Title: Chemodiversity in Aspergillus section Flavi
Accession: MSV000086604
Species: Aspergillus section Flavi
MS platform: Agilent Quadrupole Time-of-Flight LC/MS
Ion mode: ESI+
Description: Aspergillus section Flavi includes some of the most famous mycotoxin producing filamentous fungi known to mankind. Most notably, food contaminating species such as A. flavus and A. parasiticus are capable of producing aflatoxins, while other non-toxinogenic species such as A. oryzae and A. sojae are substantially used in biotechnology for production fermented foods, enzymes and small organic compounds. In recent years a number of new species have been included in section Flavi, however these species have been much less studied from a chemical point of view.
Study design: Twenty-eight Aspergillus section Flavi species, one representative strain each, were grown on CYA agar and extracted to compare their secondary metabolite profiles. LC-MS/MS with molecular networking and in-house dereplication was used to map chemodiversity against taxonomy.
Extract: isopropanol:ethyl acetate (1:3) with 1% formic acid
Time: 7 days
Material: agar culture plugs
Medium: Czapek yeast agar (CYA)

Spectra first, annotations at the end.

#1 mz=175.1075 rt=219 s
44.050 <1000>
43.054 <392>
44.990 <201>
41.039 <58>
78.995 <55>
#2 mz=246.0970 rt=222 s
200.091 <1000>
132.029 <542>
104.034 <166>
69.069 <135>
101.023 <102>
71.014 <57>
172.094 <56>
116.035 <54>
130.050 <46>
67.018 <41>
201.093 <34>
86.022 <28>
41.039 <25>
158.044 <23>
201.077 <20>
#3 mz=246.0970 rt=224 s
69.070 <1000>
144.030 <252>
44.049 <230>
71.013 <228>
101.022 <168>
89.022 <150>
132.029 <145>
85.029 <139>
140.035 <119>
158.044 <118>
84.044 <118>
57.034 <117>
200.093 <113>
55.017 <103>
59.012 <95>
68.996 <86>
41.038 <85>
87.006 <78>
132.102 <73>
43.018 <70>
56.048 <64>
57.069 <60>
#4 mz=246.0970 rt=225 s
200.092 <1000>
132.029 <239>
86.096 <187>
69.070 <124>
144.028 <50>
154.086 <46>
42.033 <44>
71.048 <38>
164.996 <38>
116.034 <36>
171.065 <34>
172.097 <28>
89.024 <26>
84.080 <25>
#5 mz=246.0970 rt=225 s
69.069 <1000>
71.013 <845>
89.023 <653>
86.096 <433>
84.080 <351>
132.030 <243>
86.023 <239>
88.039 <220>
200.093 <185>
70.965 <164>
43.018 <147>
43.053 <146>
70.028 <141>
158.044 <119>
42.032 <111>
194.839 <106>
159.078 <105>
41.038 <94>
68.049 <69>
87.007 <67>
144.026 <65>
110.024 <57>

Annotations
1 (175.1075): C7H15N2O3+; most likely C7H14N2O3 as [M+H]+. No structure assigned. Confidence 0.97.
Possible structures for C7H14N2O3 [M+H]+ (probability): CC(C)CC(NC(N)=O)C(=O)O: 12%; carbamoyl (2S)-2-amino-4-methylpentanoate, CC(C)CC(N)C(=O)OC(N)=O: 6%; other: 82%
Annotated peaks: m/z 41.039 C3H5+ (loss of C4H10N2O3); m/z 43.054 C3H7+ (loss of C4H8N2O3); m/z 44.050 C2H6N+ (loss of C5H9NO3)
2 (246.0970): C10H16NO6+; most likely C10H15NO6 as [M+H]+. No structure assigned.
Possible structures for C10H15NO6 [M+H]+ (probability): CC(C)CC(NC(=O)C1OC1C(=O)O)C(=O)O: 12%; CCC(C)C(NC(=O)C1OC1C(=O)O)C(=O)O (in silico): 9%; other: 79%
Annotated peaks: m/z 67.018 C4H3O+ (loss of C6H13NO5); m/z 69.069 C5H9+ (loss of C5H7NO6); m/z 101.023 C4H5O3+ (loss of C6H11NO3); m/z 104.034 C3H6NO3+ (loss of C7H10O3); m/z 116.035 C4H6NO3+ (loss of C6H10O3); m/z 130.050 C5H8NO3+ (loss of C5H8O3); m/z 132.029 C4H6NO4+ (loss of C6H10O2); m/z 200.091 C9H14NO4+ (loss of CH2O2)
3 (246.0970): C10H16NO6+; most likely C10H15NO6 as [M+H]+. No structure assigned. Class: Carboxylic acids and derivatives. Confidence 0.96.
Possible structures for C10H15NO6 [M+H]+ (probability): CC(C)CC(NC(=O)C1OC1C(=O)O)C(=O)O: 44%; other: 56%
Annotated peaks: m/z 41.038 C3H5+; m/z 43.018 C2H3O+; m/z 44.049 C2H6N+; m/z 55.017 C3H3O+ (loss of C7H13NO5); m/z 57.034 C3H5O+ (loss of C7H11NO5); m/z 57.069 C4H9+ (loss of C6H7NO6); m/z 59.012 C2H3O2+ (loss of C8H13NO4); m/z 69.070 C5H9+ (loss of C5H7NO6); m/z 71.013 C3H3O2+ (loss of C7H13NO4); m/z 84.044 C4H6NO+ (loss of C6H10O5); m/z 85.029 C4H5O2+ (loss of C6H11NO4); m/z 89.022 C3H5O3+ (loss of C7H11NO3); m/z 101.022 C4H5O3+ (loss of C6H11NO3); m/z 132.029 C4H6NO4+ (loss of C6H10O2); m/z 132.102 C6H14NO2+ (loss of C4H2O4); m/z 140.035 C6H6NO3+ (loss of C4H10O3); m/z 144.030 C5H6NO4+ (loss of C5H10O2); m/z 158.044 C6H8NO4+ (loss of C4H8O2)
4 (246.0970): C10H16NO6+; most likely C10H15NO6 as [M+H]+. No structure assigned. Confidence 0.98.
Possible structures for C10H15NO6 [M+H]+ (probability): CC(C)CC(NC(=O)C1OC1C(=O)O)C(=O)O: 12%; CCC(C)C(NC(=O)C1OC1C(=O)O)C(=O)O (in silico): 9%; other: 79%
Annotated peaks: m/z 69.070 C5H9+ (loss of C5H7NO6); m/z 86.096 C5H12N+ (loss of C5H4O6); m/z 132.029 C4H6NO4+ (loss of C6H10O2); m/z 154.086 C8H12NO2+ (loss of C2H4O4); m/z 200.092 C9H14NO4+ (loss of CH2O2)
5 (246.0970): C10H16NO6+; most likely C10H15NO6 as [M+H]+. No structure assigned.
Possible structures for C10H15NO6 [M+H]+ (probability): CC(C)CC(NC(=O)C1OC1C(=O)O)C(=O)O: 44%; CCC(C)C(NC(=O)C1OC1C(=O)O)C(=O)O (in silico): 8%; other: 48%
Annotated peaks: m/z 41.038 C3H5+; m/z 43.018 C2H3O+; m/z 43.053 C3H7+; m/z 68.049 C4H6N+ (loss of C6H10O6); m/z 69.069 C5H9+ (loss of C5H7NO6); m/z 70.028 C3H4NO+ (loss of C7H12O5); m/z 71.013 C3H3O2+ (loss of C7H13NO4); m/z 84.080 C5H10N+ (loss of C5H6O6); m/z 86.023 C3H4NO2+ (loss of C7H12O4); m/z 86.096 C5H12N+ (loss of C5H4O6); m/z 87.007 C3H3O3+ (loss of C7H13NO3); m/z 88.039 C3H6NO2+ (loss of C7H10O4); m/z 89.023 C3H5O3+ (loss of C7H11NO3); m/z 110.024 C5H4NO2+ (loss of C5H12O4); m/z 132.030 C4H6NO4+ (loss of C6H10O2); m/z 158.044 C6H8NO4+ (loss of C4H8O2)
